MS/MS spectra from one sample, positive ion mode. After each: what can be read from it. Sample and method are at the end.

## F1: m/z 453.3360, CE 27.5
mz = 119.0856 rel_int = 1000 assignment = C9H11+
mz = 107.0858 rel_int = 835 assignment = C8H11+
mz = 95.0860 rel_int = 821 assignment = C7H11+
mz = 201.1636 rel_int = 740 assignment = C15H21+
mz = 105.0702 rel_int = 677 assignment = C8H9+
mz = 133.1011 rel_int = 649 assignment = C10H13+
mz = 145.1011 rel_int = 640 assignment = C11H13+
mz = 121.1013 rel_int = 633 assignment = C9H13+
mz = 189.1636 rel_int = 614 assignment = C14H21+
mz = 81.0705 rel_int = 612 assignment = C6H9+
mz = 407.3303 rel_int = 603 assignment = C29H43O+ (loss of CH2O2)
mz = 187.1479 rel_int = 572 assignment = C14H19+
mz = 93.0703 rel_int = 557 assignment = C7H9+
mz = 159.1167 rel_int = 537 assignment = C12H15+
mz = 109.1014 rel_int = 498 assignment = C8H13+
mz = 219.1741 rel_int = 433 assignment = C15H23O+
mz = 91.0547 rel_int = 395 assignment = C7H7+
mz = 67.0549 rel_int = 381 assignment = C5H7+
mz = 147.1166 rel_int = 374 assignment = C11H15+
mz = 215.1790 rel_int = 363 assignment = C16H23+
mz = 173.1322 rel_int = 346 assignment = C13H17+
mz = 131.0855 rel_int = 314 assignment = C10H11+
-> The ion is C30H45O3+.

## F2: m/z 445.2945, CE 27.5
mz = 371.2213 rel_int = 1000 assignment = C23H31O4+ (loss of C4H10O)
mz = 123.0806 rel_int = 267 assignment = C8H11O+
mz = 445.2944 rel_int = 154 assignment = C27H41O5+ (precursor)
mz = 215.1428 rel_int = 89 assignment = C15H19O+
mz = 427.2835 rel_int = 80 assignment = C27H39O4+ (loss of H2O)
mz = 372.2244 rel_int = 73
mz = 69.0706 rel_int = 70 assignment = C5H9+
mz = 165.1274 rel_int = 64 assignment = C11H17O+
mz = 93.0704 rel_int = 56 assignment = C7H9+
mz = 107.0858 rel_int = 52 assignment = C8H11+
mz = 81.0705 rel_int = 47 assignment = C6H9+
mz = 173.0960 rel_int = 47 assignment = C12H13O+
mz = 109.0650 rel_int = 46 assignment = C7H9O+
mz = 301.1797 rel_int = 46 assignment = C19H25O3+ (loss of C8H16O2)
mz = 105.0703 rel_int = 44 assignment = C8H9+
mz = 249.1482 rel_int = 44 assignment = C15H21O3+ (loss of C12H20O2)
mz = 145.1011 rel_int = 43 assignment = C11H13+
mz = 353.2107 rel_int = 37
mz = 91.0546 rel_int = 33
mz = 121.0647 rel_int = 33
mz = 131.0857 rel_int = 32
mz = 303.1947 rel_int = 32
-> The ion is C27H41O5+.

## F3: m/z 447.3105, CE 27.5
mz = 301.1796 rel_int = 1000 assignment = C19H25O3+ (loss of C8H18O2)
mz = 411.2890 rel_int = 596 assignment = C27H39O3+ (loss of 2 H2O)
mz = 429.2999 rel_int = 195 assignment = C27H41O4+ (loss of H2O)
mz = 69.0707 rel_int = 189 assignment = C5H9+
mz = 109.1016 rel_int = 174 assignment = C8H13+
mz = 283.1694 rel_int = 153
mz = 447.3105 rel_int = 123 assignment = C27H43O5+ (precursor)
mz = 93.0704 rel_int = 116 assignment = C7H9+
mz = 81.0705 rel_int = 107 assignment = C6H9+
mz = 145.1012 rel_int = 91 assignment = C11H13+
mz = 137.0597 rel_int = 89 assignment = C8H9O2+
mz = 67.0550 rel_int = 76 assignment = C5H7+
mz = 105.0704 rel_int = 72 assignment = C8H9+
mz = 95.0860 rel_int = 65 assignment = C7H11+
mz = 119.0856 rel_int = 64 assignment = C9H11+
mz = 127.1117 rel_int = 61 assignment = C8H15O+
mz = 91.0547 rel_int = 60 assignment = C7H7+
mz = 173.0959 rel_int = 59 assignment = C12H13O+
mz = 302.1833 rel_int = 55
mz = 107.0857 rel_int = 50 assignment = C8H11+
mz = 79.0548 rel_int = 48 assignment = C6H7+
mz = 157.1015 rel_int = 47 assignment = C12H13+
-> The ion is C27H43O5+. Class: Steroids and steroid derivatives.

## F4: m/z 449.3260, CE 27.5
mz = 413.3045 rel_int = 1000 assignment = C27H41O3+ (loss of 2 H2O)
mz = 109.1014 rel_int = 811 assignment = C8H13+
mz = 431.3148 rel_int = 346 assignment = C27H43O4+ (loss of H2O)
mz = 95.0860 rel_int = 337 assignment = C7H11+
mz = 81.0705 rel_int = 328 assignment = C6H9+
mz = 107.0858 rel_int = 325 assignment = C8H11+
mz = 67.0551 rel_int = 304 assignment = C5H7+
mz = 395.2928 rel_int = 296
mz = 69.0707 rel_int = 289 assignment = C5H9+
mz = 217.1584 rel_int = 285 assignment = C15H21O+
mz = 93.0702 rel_int = 266 assignment = C7H9+
mz = 121.1013 rel_int = 228 assignment = C9H13+
mz = 105.0703 rel_int = 225 assignment = C8H9+
mz = 179.1430 rel_int = 195 assignment = C12H19O+
mz = 133.1013 rel_int = 178 assignment = C10H13+
mz = 357.2412 rel_int = 169
mz = 91.0548 rel_int = 157 assignment = C7H7+
mz = 161.1323 rel_int = 155 assignment = C12H17+
mz = 145.1009 rel_int = 150 assignment = C11H13+
mz = 215.1428 rel_int = 142 assignment = C15H19O+
mz = 119.0857 rel_int = 135 assignment = C9H11+
mz = 131.0853 rel_int = 135 assignment = C10H11+
-> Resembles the [M+H-H2O]+ spectrum of cholic acid (CC(CCC(=O)O)C1CCC2C3C(O)CC4CC(O)CCC4(C)C3CC(O)C12C, m/z 391.2843); the precursor differs by +C3H6O. 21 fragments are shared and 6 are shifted. Ion formula C27H45O5+. Treat the relationship as a lead only.

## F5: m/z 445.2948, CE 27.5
mz = 301.1795 rel_int = 1000 assignment = C19H25O3+ (loss of C8H16O2)
mz = 427.2839 rel_int = 786 assignment = C27H39O4+ (loss of H2O)
mz = 445.2936 rel_int = 601 assignment = C27H41O5+ (precursor)
mz = 69.0706 rel_int = 505 assignment = C5H9+
mz = 81.0705 rel_int = 436 assignment = C6H9+
mz = 371.2213 rel_int = 310 assignment = C23H31O4+ (loss of C4H10O)
mz = 283.1689 rel_int = 272 assignment = C19H23O2+ (loss of C8H18O3)
mz = 409.2725 rel_int = 270
mz = 97.0652 rel_int = 199 assignment = C6H9O+
mz = 99.0807 rel_int = 194 assignment = C6H11O+
mz = 173.0961 rel_int = 173 assignment = C12H13O+
mz = 107.0857 rel_int = 165 assignment = C8H11+
mz = 123.0805 rel_int = 163 assignment = C8H11O+
mz = 91.0587 rel_int = 159
mz = 125.0960 rel_int = 158 assignment = C8H13O+
mz = 93.0703 rel_int = 147 assignment = C7H9+
mz = 143.0856 rel_int = 143 assignment = C11H11+
mz = 105.0702 rel_int = 142 assignment = C8H9+
mz = 79.0549 rel_int = 140 assignment = C6H7+
mz = 145.1010 rel_int = 135 assignment = C11H13+
mz = 359.0283 rel_int = 135
mz = 131.0855 rel_int = 132 assignment = C10H11+
-> The ion is C27H41O5+.

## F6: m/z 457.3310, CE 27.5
mz = 413.3043 rel_int = 1000 assignment = C27H41O3+ (loss of C2H4O)
mz = 175.1116 rel_int = 529 assignment = C12H15O+
mz = 153.0182 rel_int = 488 assignment = C7H5O4+
mz = 439.3193 rel_int = 360
mz = 109.1014 rel_int = 321 assignment = C8H13+
mz = 95.0860 rel_int = 309 assignment = C7H11+
mz = 91.0547 rel_int = 290 assignment = C7H7+
mz = 81.0705 rel_int = 244 assignment = C6H9+
mz = 67.0550 rel_int = 238 assignment = C5H7+
mz = 93.0704 rel_int = 227 assignment = C7H9+
mz = 119.0857 rel_int = 209 assignment = C9H11+
mz = 157.1011 rel_int = 208 assignment = C12H13+
mz = 105.0702 rel_int = 207 assignment = C8H9+
mz = 201.1271 rel_int = 204 assignment = C14H17O+
mz = 395.2937 rel_int = 202 assignment = C27H39O2+ (loss of C2H6O2)
mz = 107.0857 rel_int = 190 assignment = C8H11+
mz = 59.0499 rel_int = 188 assignment = C3H7O+
mz = 173.0963 rel_int = 182 assignment = C12H13O+
mz = 439.2476 rel_int = 169
mz = 457.3296 rel_int = 169 assignment = C29H45O4+ (precursor)
mz = 69.0706 rel_int = 168 assignment = C5H9+
mz = 145.1011 rel_int = 141 assignment = C11H13+
-> Tentative composition C29H45O4+.

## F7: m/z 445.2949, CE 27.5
mz = 193.1222 rel_int = 1000 assignment = C12H17O2+
mz = 133.1012 rel_int = 875 assignment = C10H13+
mz = 99.0445 rel_int = 657 assignment = C5H7O2+
mz = 125.0598 rel_int = 509 assignment = C7H9O2+
mz = 175.1116 rel_int = 507 assignment = C12H15O+
mz = 135.0804 rel_int = 474 assignment = C9H11O+
mz = 93.0704 rel_int = 453 assignment = C7H9+
mz = 107.0859 rel_int = 427 assignment = C8H11+
mz = 81.0705 rel_int = 415 assignment = C6H9+
mz = 165.1273 rel_int = 399 assignment = C11H17O+
mz = 105.0702 rel_int = 371 assignment = C8H9+
mz = 69.0706 rel_int = 337 assignment = C5H9+
mz = 215.1429 rel_int = 290 assignment = C15H19O+
mz = 147.1167 rel_int = 260 assignment = C11H15+
mz = 97.0652 rel_int = 258 assignment = C6H9O+
mz = 233.1533 rel_int = 253 assignment = C15H21O2+
mz = 95.0861 rel_int = 249 assignment = C7H11+
mz = 217.1584 rel_int = 237 assignment = C15H21O+
mz = 427.2837 rel_int = 236 assignment = C27H39O4+ (loss of H2O)
mz = 409.2726 rel_int = 209 assignment = C27H37O3+ (loss of 2 H2O)
mz = 79.0548 rel_int = 207 assignment = C6H7+
mz = 119.0857 rel_int = 196 assignment = C9H11+
-> The ion is C27H41O5+.

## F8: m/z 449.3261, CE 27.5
mz = 109.1015 rel_int = 1000 assignment = C8H13+
mz = 413.3051 rel_int = 840 assignment = C27H41O3+ (loss of 2 H2O)
mz = 95.0860 rel_int = 639 assignment = C7H11+
mz = 81.0705 rel_int = 615 assignment = C6H9+
mz = 93.0704 rel_int = 560 assignment = C7H9+
mz = 107.0859 rel_int = 499 assignment = C8H11+
mz = 287.0548 rel_int = 496
mz = 67.0550 rel_int = 475 assignment = C5H7+
mz = 69.0707 rel_int = 405 assignment = C5H9+
mz = 121.1014 rel_int = 371 assignment = C9H13+
mz = 105.0702 rel_int = 351 assignment = C8H9+
mz = 119.0858 rel_int = 322 assignment = C9H11+
mz = 161.1325 rel_int = 252 assignment = C12H17+
mz = 79.0548 rel_int = 251 assignment = C6H7+
mz = 145.1011 rel_int = 245 assignment = C11H13+
mz = 431.3177 rel_int = 245 assignment = C27H43O4+ (loss of H2O)
mz = 395.2944 rel_int = 234 assignment = C27H39O2+ (loss of 3 H2O)
mz = 149.1325 rel_int = 229 assignment = C11H17+
mz = 217.1586 rel_int = 220 assignment = C15H21O+
mz = 131.0856 rel_int = 209 assignment = C10H11+
mz = 91.0548 rel_int = 208 assignment = C7H7+
mz = 269.1741 rel_int = 200
-> Level 3: related to the [M+H-H2O]+ ion of cholic acid, CC(CCC(=O)O)C1CCC2C3C(O)CC4CC(O)CCC4(C)C3CC(O)C12C, with +C3H6O (+58.0419 Da). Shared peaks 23, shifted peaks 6. Ion formula C27H45O5+. The link is tentative.

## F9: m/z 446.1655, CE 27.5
mz = 131.0492 rel_int = 1000 assignment = C9H7O+
mz = 163.0753 rel_int = 440 assignment = C10H11O2+
mz = 103.0546 rel_int = 327 assignment = C8H7+
mz = 277.0341 rel_int = 73
mz = 85.0290 rel_int = 53 assignment = C4H5O2+
mz = 127.0391 rel_int = 41 assignment = C6H7O3+
-> Ion C19H28NO11+, likely [M+NH4]+ of C19H24O11; structure open.
Structure candidates for C19H24O11 [M+NH4]+, most likely first: 16% COc1cc(C=CCO)ccc1OC1OC(COC(=O)CC(=O)O)C(O)C(O)C1O (in silico) | 3% COc1cc(C=CCOC2OC(COC(=O)CC(=O)O)C(O)C(O)C2O)ccc1O (in silico) | 81% not listed

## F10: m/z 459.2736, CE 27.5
mz = 441.2631 rel_int = 1000 assignment = C27H37O5+ (loss of H2O)
mz = 123.0805 rel_int = 777 assignment = C8H11O+
mz = 459.2736 rel_int = 364 assignment = C27H39O6+ (precursor)
mz = 59.0499 rel_int = 357 assignment = C3H7O+
mz = 423.2523 rel_int = 268 assignment = C27H35O4+ (loss of 2 H2O)
mz = 173.0959 rel_int = 227 assignment = C12H13O+
mz = 119.0857 rel_int = 196 assignment = C9H11+
mz = 105.0701 rel_int = 191 assignment = C8H9+
mz = 145.1012 rel_int = 178 assignment = C11H13+
mz = 191.1066 rel_int = 155 assignment = C12H15O2+
mz = 109.0650 rel_int = 151 assignment = C7H9O+
mz = 93.0703 rel_int = 149 assignment = C7H9+
mz = 149.0960 rel_int = 137 assignment = C10H13O+
mz = 383.2221 rel_int = 129 assignment = C24H31O4+ (loss of C3H8O2)
mz = 131.0855 rel_int = 128 assignment = C10H11+
mz = 225.1270 rel_int = 128 assignment = C16H17O+
mz = 161.0958 rel_int = 123 assignment = C11H13O+
mz = 91.0546 rel_int = 119 assignment = C7H7+
mz = 301.1787 rel_int = 118
mz = 81.0705 rel_int = 113 assignment = C6H9+
mz = 163.1118 rel_int = 112 assignment = C11H15O+
mz = 95.0859 rel_int = 110 assignment = C7H11+
-> The ion is C27H39O6+.

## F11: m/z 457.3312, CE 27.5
mz = 457.3307 rel_int = 1000 assignment = C29H45O4+ (precursor)
mz = 105.0702 rel_int = 109 assignment = C8H9+
mz = 119.0857 rel_int = 80 assignment = C9H11+
mz = 107.0859 rel_int = 70 assignment = C8H11+
mz = 81.0704 rel_int = 68 assignment = C6H9+
mz = 95.0860 rel_int = 67 assignment = C7H11+
mz = 175.1478 rel_int = 65 assignment = C13H19+
mz = 121.1014 rel_int = 63 assignment = C9H13+
mz = 145.1012 rel_int = 61 assignment = C11H13+
mz = 133.1013 rel_int = 60 assignment = C10H13+
mz = 131.0857 rel_int = 58 assignment = C10H11+
mz = 93.0702 rel_int = 55 assignment = C7H9+
mz = 187.1485 rel_int = 52 assignment = C14H19+
mz = 163.1480 rel_int = 50 assignment = C12H19+
mz = 147.1169 rel_int = 49 assignment = C11H15+
mz = 189.1273 rel_int = 46 assignment = C13H17O+
mz = 173.1328 rel_int = 45 assignment = C13H17+
mz = 421.3086 rel_int = 42
mz = 159.1166 rel_int = 39 assignment = C12H15+
mz = 171.1171 rel_int = 36 assignment = C13H15+
mz = 157.1009 rel_int = 34 assignment = C12H13+
mz = 69.0707 rel_int = 33 assignment = C5H9+
-> The ion is C29H45O4+.

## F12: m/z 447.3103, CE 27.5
mz = 301.1794 rel_int = 1000 assignment = C19H25O3+ (loss of C8H18O2)
mz = 411.2888 rel_int = 801 assignment = C27H39O3+ (loss of 2 H2O)
mz = 109.1014 rel_int = 775 assignment = C8H13+
mz = 429.2993 rel_int = 543 assignment = C27H41O4+ (loss of H2O)
mz = 69.0706 rel_int = 415 assignment = C5H9+
mz = 447.3098 rel_int = 346 assignment = C27H43O5+ (precursor)
mz = 81.0705 rel_int = 297 assignment = C6H9+
mz = 93.0703 rel_int = 294 assignment = C7H9+
mz = 67.0549 rel_int = 268 assignment = C5H7+
mz = 95.0860 rel_int = 267 assignment = C7H11+
mz = 105.0702 rel_int = 241 assignment = C8H9+
mz = 107.0858 rel_int = 231 assignment = C8H11+
mz = 145.1009 rel_int = 185 assignment = C11H13+
mz = 283.1690 rel_int = 181
mz = 119.0856 rel_int = 174 assignment = C9H11+
mz = 173.0959 rel_int = 171 assignment = C12H13O+
mz = 121.1012 rel_int = 163 assignment = C9H13+
mz = 131.0855 rel_int = 143 assignment = C10H11+
mz = 233.1534 rel_int = 143 assignment = C15H21O2+
mz = 393.2785 rel_int = 138 assignment = C27H37O2+ (loss of 3 H2O)
mz = 91.0545 rel_int = 133 assignment = C7H7+
mz = 79.0548 rel_int = 127 assignment = C6H7+
-> The ion is C27H43O5+.

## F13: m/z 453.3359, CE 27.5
mz = 81.0705 rel_int = 1000 assignment = C6H9+
mz = 95.0860 rel_int = 665 assignment = C7H11+
mz = 119.0857 rel_int = 609 assignment = C9H11+
mz = 67.0550 rel_int = 526 assignment = C5H7+
mz = 107.0858 rel_int = 490 assignment = C8H11+
mz = 105.0702 rel_int = 484 assignment = C8H9+
mz = 145.1012 rel_int = 434 assignment = C11H13+
mz = 407.3302 rel_int = 402 assignment = C29H43O+ (loss of CH2O2)
mz = 133.1011 rel_int = 382 assignment = C10H13+
mz = 121.1014 rel_int = 378 assignment = C9H13+
mz = 91.0547 rel_int = 360 assignment = C7H7+
mz = 109.1015 rel_int = 332 assignment = C8H13+
mz = 79.0548 rel_int = 306 assignment = C6H7+
mz = 159.1170 rel_int = 306 assignment = C12H15+
mz = 201.1639 rel_int = 304 assignment = C15H21+
mz = 93.0704 rel_int = 303 assignment = C7H9+
mz = 131.0855 rel_int = 267 assignment = C10H11+
mz = 189.1635 rel_int = 264 assignment = C14H21+
mz = 147.1167 rel_int = 245 assignment = C11H15+
mz = 55.0550 rel_int = 237 assignment = C4H7+
mz = 219.1746 rel_int = 229 assignment = C15H23O+
mz = 123.1170 rel_int = 228 assignment = C9H15+
-> The ion is C30H45O3+.

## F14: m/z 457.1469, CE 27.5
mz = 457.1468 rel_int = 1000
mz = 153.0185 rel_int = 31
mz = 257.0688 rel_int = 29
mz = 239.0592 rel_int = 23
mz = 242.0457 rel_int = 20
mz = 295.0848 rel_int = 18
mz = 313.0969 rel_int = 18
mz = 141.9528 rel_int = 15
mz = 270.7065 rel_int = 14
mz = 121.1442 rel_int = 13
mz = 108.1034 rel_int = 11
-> No confident match or formula.

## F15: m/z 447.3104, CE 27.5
mz = 109.1015 rel_int = 1000 assignment = C8H13+
mz = 429.2996 rel_int = 739 assignment = C27H41O4+ (loss of H2O)
mz = 411.2887 rel_int = 632 assignment = C27H39O3+ (loss of 2 H2O)
mz = 81.0705 rel_int = 609 assignment = C6H9+
mz = 447.3101 rel_int = 587 assignment = C27H43O5+ (precursor)
mz = 69.0706 rel_int = 542 assignment = C5H9+
mz = 93.0703 rel_int = 521 assignment = C7H9+
mz = 105.0702 rel_int = 474 assignment = C8H9+
mz = 95.0860 rel_int = 458 assignment = C7H11+
mz = 67.0549 rel_int = 436 assignment = C5H7+
mz = 107.0859 rel_int = 421 assignment = C8H11+
mz = 119.0857 rel_int = 408 assignment = C9H11+
mz = 145.1012 rel_int = 342 assignment = C11H13+
mz = 393.2781 rel_int = 274 assignment = C27H37O2+ (loss of 3 H2O)
mz = 301.1793 rel_int = 258 assignment = C19H25O3+ (loss of C8H18O2)
mz = 173.0959 rel_int = 248 assignment = C12H13O+
mz = 121.1013 rel_int = 238 assignment = C9H13+
mz = 147.1166 rel_int = 228 assignment = C11H15+
mz = 133.1013 rel_int = 224 assignment = C10H13+
mz = 159.1169 rel_int = 223 assignment = C12H15+
mz = 233.1534 rel_int = 217 assignment = C15H21O2+
mz = 302.1869 rel_int = 215 assignment = C19H26O3+•
-> The ion is C27H43O5+. Class: Steroids and steroid derivatives.

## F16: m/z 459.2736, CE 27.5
mz = 215.1427 rel_int = 1000 assignment = C15H19O+
mz = 55.0550 rel_int = 734 assignment = C4H7+
mz = 117.0700 rel_int = 713 assignment = C9H9+
mz = 459.2734 rel_int = 673 assignment = C27H39O6+ (precursor)
mz = 97.1016 rel_int = 583 assignment = C7H13+
mz = 79.0548 rel_int = 558 assignment = C6H7+
mz = 131.0853 rel_int = 540 assignment = C10H11+
mz = 91.0547 rel_int = 508 assignment = C7H7+
mz = 441.2627 rel_int = 501 assignment = C27H37O5+ (loss of H2O)
mz = 67.0550 rel_int = 493 assignment = C5H7+
mz = 125.0961 rel_int = 466 assignment = C8H13O+
mz = 81.0704 rel_int = 454 assignment = C6H9+
mz = 367.2260 rel_int = 422 assignment = C24H31O3+ (loss of C3H8O3)
mz = 227.1274 rel_int = 417 assignment = C12H19O4+
mz = 105.0701 rel_int = 353 assignment = C8H9+
mz = 129.0697 rel_int = 316 assignment = C10H9+
mz = 107.0857 rel_int = 300 assignment = C8H11+
mz = 189.1119 rel_int = 300 assignment = C9H17O4+
mz = 93.0703 rel_int = 283 assignment = C7H9+
mz = 103.0546 rel_int = 273 assignment = C8H7+
mz = 187.1479 rel_int = 270 assignment = C14H19+
mz = 83.0861 rel_int = 267 assignment = C6H11+
-> The ion is C27H39O6+.

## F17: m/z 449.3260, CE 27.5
mz = 413.3047 rel_int = 1000 assignment = C27H41O3+ (loss of 2 H2O)
mz = 109.1015 rel_int = 834 assignment = C8H13+
mz = 93.0704 rel_int = 458 assignment = C7H9+
mz = 95.0859 rel_int = 445 assignment = C7H11+
mz = 107.0859 rel_int = 376 assignment = C8H11+
mz = 81.0705 rel_int = 372 assignment = C6H9+
mz = 431.3154 rel_int = 302 assignment = C27H43O4+ (loss of H2O)
mz = 121.1013 rel_int = 276 assignment = C9H13+
mz = 395.2943 rel_int = 275 assignment = C27H39O2+ (loss of 3 H2O)
mz = 67.0550 rel_int = 244 assignment = C5H7+
mz = 69.0706 rel_int = 240 assignment = C5H9+
mz = 105.0702 rel_int = 239 assignment = C8H9+
mz = 217.1586 rel_int = 209 assignment = C15H21O+
mz = 111.0807 rel_int = 203
mz = 119.0857 rel_int = 194 assignment = C9H11+
mz = 449.3257 rel_int = 182 assignment = C27H45O5+ (precursor)
mz = 185.1173 rel_int = 180
mz = 145.1013 rel_int = 174 assignment = C11H13+
mz = 91.0547 rel_int = 164 assignment = C7H7+
mz = 179.1430 rel_int = 160 assignment = C12H19O+
mz = 161.1326 rel_int = 152 assignment = C12H17+
mz = 357.2417 rel_int = 137
-> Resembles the [M+H-H2O]+ spectrum of cholic acid (CC(CCC(=O)O)C1CCC2C3C(O)CC4CC(O)CCC4(C)C3CC(O)C12C, m/z 391.2843); the precursor differs by +C3H6O. 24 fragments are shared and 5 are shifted. Ion formula C27H45O5+. The scaffold is a hypothesis.

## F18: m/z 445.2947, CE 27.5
mz = 445.2948 rel_int = 1000 assignment = C27H41O5+ (precursor)
mz = 91.0546 rel_int = 524 assignment = C7H7+
mz = 105.0702 rel_int = 510 assignment = C8H9+
mz = 67.0550 rel_int = 427 assignment = C5H7+
mz = 81.0705 rel_int = 411 assignment = C6H9+
mz = 93.0704 rel_int = 368 assignment = C7H9+
mz = 131.0856 rel_int = 366 assignment = C10H11+
mz = 79.0549 rel_int = 356 assignment = C6H7+
mz = 119.0857 rel_int = 314 assignment = C9H11+
mz = 117.0701 rel_int = 268 assignment = C9H9+
mz = 95.0860 rel_int = 247 assignment = C7H11+
mz = 145.1011 rel_int = 222 assignment = C11H13+
mz = 129.0700 rel_int = 193 assignment = C10H9+
mz = 389.2681 rel_int = 183 assignment = C24H37O4+ (loss of C3H4O)
mz = 55.0551 rel_int = 179 assignment = C4H7+
mz = 143.0855 rel_int = 179 assignment = C11H11+
mz = 371.2582 rel_int = 177 assignment = C24H35O3+ (loss of C3H6O2)
mz = 353.2469 rel_int = 174 assignment = C24H33O2+ (loss of C3H8O3)
mz = 107.0859 rel_int = 159 assignment = C8H11+
mz = 133.1011 rel_int = 143 assignment = C10H13+
mz = 69.0706 rel_int = 133 assignment = C5H9+
mz = 157.1013 rel_int = 132 assignment = C12H13+
-> The ion is C27H41O5+.

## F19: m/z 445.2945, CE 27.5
mz = 445.2948 rel_int = 1000 assignment = C27H41O5+ (precursor)
mz = 91.0546 rel_int = 525 assignment = C7H7+
mz = 105.0702 rel_int = 474 assignment = C8H9+
mz = 67.0550 rel_int = 407 assignment = C5H7+
mz = 79.0548 rel_int = 407 assignment = C6H7+
mz = 131.0856 rel_int = 389 assignment = C10H11+
mz = 81.0705 rel_int = 386 assignment = C6H9+
mz = 93.0703 rel_int = 363 assignment = C7H9+
mz = 119.0856 rel_int = 293 assignment = C9H11+
mz = 95.0860 rel_int = 243 assignment = C7H11+
mz = 145.1011 rel_int = 242 assignment = C11H13+
mz = 117.0701 rel_int = 226 assignment = C9H9+
mz = 371.2573 rel_int = 196 assignment = C24H35O3+ (loss of C3H6O2)
mz = 353.2472 rel_int = 190 assignment = C24H33O2+ (loss of C3H8O3)
mz = 129.0698 rel_int = 174 assignment = C10H9+
mz = 107.0859 rel_int = 168 assignment = C8H11+
mz = 389.2689 rel_int = 163 assignment = C24H37O4+ (loss of C3H4O)
mz = 55.0550 rel_int = 159 assignment = C4H7+
mz = 143.0856 rel_int = 158 assignment = C11H11+
mz = 69.0706 rel_int = 129 assignment = C5H9+
mz = 133.1011 rel_int = 126 assignment = C10H13+
mz = 157.1014 rel_int = 122 assignment = C12H13+
-> The ion is C27H41O5+.

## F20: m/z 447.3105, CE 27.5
mz = 285.1847 rel_int = 1000 assignment = C19H25O2+ (loss of C8H18O3)
mz = 411.2893 rel_int = 766 assignment = C27H39O3+ (loss of 2 H2O)
mz = 429.2995 rel_int = 598 assignment = C27H41O4+ (loss of H2O)
mz = 447.3099 rel_int = 308 assignment = C27H43O5+ (precursor)
mz = 81.0705 rel_int = 277 assignment = C6H9+
mz = 95.0860 rel_int = 251 assignment = C7H11+
mz = 109.1014 rel_int = 251 assignment = C8H13+
mz = 105.0703 rel_int = 231 assignment = C8H9+
mz = 107.0860 rel_int = 230 assignment = C8H11+
mz = 93.0704 rel_int = 220 assignment = C7H9+
mz = 267.1740 rel_int = 212
mz = 393.2782 rel_int = 212 assignment = C27H37O2+ (loss of 3 H2O)
mz = 119.0857 rel_int = 178 assignment = C9H11+
mz = 131.0857 rel_int = 174 assignment = C10H11+
mz = 67.0550 rel_int = 140 assignment = C5H7+
mz = 145.1012 rel_int = 140 assignment = C11H13+
mz = 91.0547 rel_int = 136 assignment = C7H7+
mz = 271.1693 rel_int = 135 assignment = C18H23O2+ (loss of C9H20O3)
mz = 133.1012 rel_int = 123 assignment = C10H13+
mz = 159.1173 rel_int = 113 assignment = C12H15+
mz = 69.0706 rel_int = 111 assignment = C5H9+
mz = 79.0550 rel_int = 111 assignment = C6H7+
-> The ion is C27H43O5+.

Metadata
Species named by the depositors: Stachyurus yunnanensis
Mass spectrometer: Q Exactive
Project: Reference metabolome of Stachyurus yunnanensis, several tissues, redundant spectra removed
